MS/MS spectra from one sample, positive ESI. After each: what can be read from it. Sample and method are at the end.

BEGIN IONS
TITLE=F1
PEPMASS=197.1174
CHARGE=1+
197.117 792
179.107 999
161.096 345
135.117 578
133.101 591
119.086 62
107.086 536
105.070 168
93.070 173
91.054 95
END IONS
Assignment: [M+H]+ of Loliolide (C11H16O3); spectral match. CC1(C)CC(O)CC2(C)OC(=O)C=C12. Compound class: Organoheterocyclic compounds / Benzofurans. Observed at 9.1 min.
Peaks: 197.117: C11H17O3+ (precursor); 179.107: C11H15O2+ (H2O lost); 161.096: C11H13O+ (2 H2O lost); 135.117: C10H15+ (CH2O3 lost); 133.101: C10H13+ (CH2O2 + H2O lost); 119.086: C9H11+ (C2H6O3 lost); 107.086: C8H11+ (C3H6O3 lost); 105.070: C8H9+ (C3H8O3 lost); 93.070: C7H9+; 91.054: C7H7+

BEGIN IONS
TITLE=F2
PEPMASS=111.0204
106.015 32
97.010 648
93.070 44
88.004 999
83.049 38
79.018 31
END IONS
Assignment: Unassigned. Observed at 8.9 min.

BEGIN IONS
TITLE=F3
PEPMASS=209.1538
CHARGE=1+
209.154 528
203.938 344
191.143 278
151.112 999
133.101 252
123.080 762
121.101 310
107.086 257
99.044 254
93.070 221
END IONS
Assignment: Composition C13H21O2+; not identified further. Observed at 8.9 min.
Peaks: 209.154: C13H21O2+ (precursor); 191.143: C13H19O+ (H2O lost); 151.112: C10H15O+ (C3H6O lost); 133.101: C10H13+ (C3H8O2 lost); 123.080: C8H11O+ (C5H10O lost); 121.101: C9H13+ (C4H8O2 lost); 107.086: C8H11+; 99.044: C5H7O2+; 93.070: C7H9+

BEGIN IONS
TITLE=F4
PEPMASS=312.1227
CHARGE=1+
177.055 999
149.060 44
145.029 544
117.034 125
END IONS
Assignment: Composition C18H18NO4+; not identified further. Observed at 8.8 min.
Peaks: 177.055: C10H9O3+; 149.060: C9H9O2+; 145.029: C9H5O2+; 117.034: C8H5O+

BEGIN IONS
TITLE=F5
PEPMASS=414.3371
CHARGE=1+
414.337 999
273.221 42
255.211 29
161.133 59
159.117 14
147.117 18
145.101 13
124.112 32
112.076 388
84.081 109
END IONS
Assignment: Composition C27H44NO2+; not identified further. Observed at 9.0 min.
Peaks: 414.337: C27H44NO2+ (precursor); 273.221: C19H29O+; 255.211: C19H27+; 161.133: C12H17+; 147.117: C11H15+; 124.112: C8H14N+; 112.076: C6H10NO+; 84.081: C5H10N+

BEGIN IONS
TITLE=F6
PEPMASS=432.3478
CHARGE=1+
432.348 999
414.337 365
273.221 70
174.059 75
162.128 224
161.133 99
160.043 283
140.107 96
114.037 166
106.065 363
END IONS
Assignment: Ion C27H46NO3+, likely [M+H]+ of C27H45NO3; structure open. Likely class: Steroids and steroid derivatives. Observed at 9.0 min.
Peaks: 432.348: C27H46NO3+ (precursor); 414.337: C27H44NO2+ (H2O lost); 273.221: C19H29O+; 162.128: C11H16N+; 161.133: C12H17+; 140.107: C8H14NO+; 106.065: C7H8N+

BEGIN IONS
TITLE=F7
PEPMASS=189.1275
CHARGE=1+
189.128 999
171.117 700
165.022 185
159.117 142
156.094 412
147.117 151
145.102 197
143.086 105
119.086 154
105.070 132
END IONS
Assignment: Composition C13H17O+; not identified further. Observed at 8.9 min.
Peaks: 189.128: C13H17O+ (precursor); 171.117: C13H15+ (H2O lost); 159.117: C12H15+ (CH2O lost); 156.094: C12H12+•; 147.117: C11H15+ (C2H2O lost); 145.102: C11H13+ (C2H4O lost); 143.086: C11H11+ (C2H6O lost); 119.086: C9H11+ (C4H6O lost); 105.070: C8H9+ (C5H8O lost)

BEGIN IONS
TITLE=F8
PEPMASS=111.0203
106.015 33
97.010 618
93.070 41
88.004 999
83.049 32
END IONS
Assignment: Unassigned. Observed at 9.0 min.

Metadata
MS platform: Q Exactive
Method: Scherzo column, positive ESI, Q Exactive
Run type: pooled QC
Title: Tomato Endophyte Positive Mode
